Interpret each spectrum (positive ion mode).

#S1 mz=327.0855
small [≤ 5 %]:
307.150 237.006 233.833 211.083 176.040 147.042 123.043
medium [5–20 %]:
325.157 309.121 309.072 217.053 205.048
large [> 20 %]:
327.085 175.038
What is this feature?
Composition C18H15O6+; not identified further. RT = 2.6 min.
Peak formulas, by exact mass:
- 123.043 C7H7O2+
- 175.038 C10H7O3+
- 205.048 C11H9O4+
- 327.085 precursor

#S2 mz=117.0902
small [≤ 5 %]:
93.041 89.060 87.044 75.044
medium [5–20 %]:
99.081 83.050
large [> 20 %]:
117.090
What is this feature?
Ion C6H13O2+, likely [M+H]+ of C6H12O2; structure open. Likely class: Fatty Acyls. RT = 3.5 min.
Possible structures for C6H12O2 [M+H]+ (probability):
- 0.37 hexanoate, CCCCCC(=O)O
- 0.07 4-Methylvaleric acid, CC(C)CCC(=O)O
- 0.04 2-Methylvaleric Acid, CCCC(C)C(=O)O
- 0.03 2,2-dimethylbutyric acid, CCC(C)(C)C(=O)O
- 0.03 2-ethylbutyric acid, CCC(CC)C(=O)O
- 0.46 not listed
Peak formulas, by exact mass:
- 75.044 C3H7O2+ (loss of C3H6)
- 83.050 C5H7O+ (loss of CH6O)
- 87.044 C4H7O2+ (loss of C2H6)
- 89.060 C4H9O2+ (loss of C2H4)
- 99.081 C6H11O+ (loss of H2O)
- 117.090 precursor

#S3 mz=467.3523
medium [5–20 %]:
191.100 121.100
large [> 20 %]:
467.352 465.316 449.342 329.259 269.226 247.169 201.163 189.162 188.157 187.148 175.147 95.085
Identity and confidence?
Composition C31H47O3+; not identified further. RT = 8.0 min.
Peak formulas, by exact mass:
- 95.085 C7H11+
- 121.100 C9H13+
- 175.147 C13H19+
- 187.148 C14H19+
- 201.163 C15H21+
- 247.169 C16H23O2+
- 269.226 C20H29+
- 449.342 C31H45O2+ (loss of H2O)
- 467.352 precursor

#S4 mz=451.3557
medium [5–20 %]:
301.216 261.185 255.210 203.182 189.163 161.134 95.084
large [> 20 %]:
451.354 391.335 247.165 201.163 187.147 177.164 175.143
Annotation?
Composition C31H47O2+; not identified further. RT = 8.1 min.
Peak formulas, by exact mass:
- 95.084 C7H11+
- 177.164 C13H21+
- 187.147 C14H19+
- 189.163 C14H21+
- 201.163 C15H21+
- 255.210 C19H27+
- 261.185 C17H25O2+
- 301.216 C20H29O2+
- 391.335 C29H43+ (loss of C2H4O2)

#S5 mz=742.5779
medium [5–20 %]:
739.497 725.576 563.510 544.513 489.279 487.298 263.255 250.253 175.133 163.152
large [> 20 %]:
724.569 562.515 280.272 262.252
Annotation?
Ion C42H80NO9+, likely [M+H]+ of C42H79NO9; structure open. Likely class: Sphingolipids. RT = 9.1 min.
Peak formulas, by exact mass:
- 175.133 C9H19O3+
- 250.253 C17H32N+
- 262.252 C18H32N+
- 562.515 C36H68NO3+
- 724.569 C42H78NO8+ (loss of H2O)

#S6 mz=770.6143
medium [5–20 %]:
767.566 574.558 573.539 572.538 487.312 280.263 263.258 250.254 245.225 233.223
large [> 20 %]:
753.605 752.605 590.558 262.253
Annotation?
Ion C44H84NO9+, likely [M+H]+ of C44H83NO9; structure open. Likely class: Sphingolipids. RT = 9.7 min.
Peak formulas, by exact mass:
- 245.225 C18H29+
- 250.254 C17H32N+
- 262.253 C18H32N+
- 280.263 C18H34NO+
- 572.538 C38H70NO2+
- 573.539 C42H69+
- 574.558 C38H72NO2+
- 752.605 C44H82NO8+ (loss of H2O)

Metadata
Mass spectrometer: maXis
Study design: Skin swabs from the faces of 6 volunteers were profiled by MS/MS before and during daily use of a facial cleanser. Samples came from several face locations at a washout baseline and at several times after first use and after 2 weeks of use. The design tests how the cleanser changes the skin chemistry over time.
Run type: blank
Data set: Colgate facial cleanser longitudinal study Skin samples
Keywords: Facial cleanser, skin, temporal
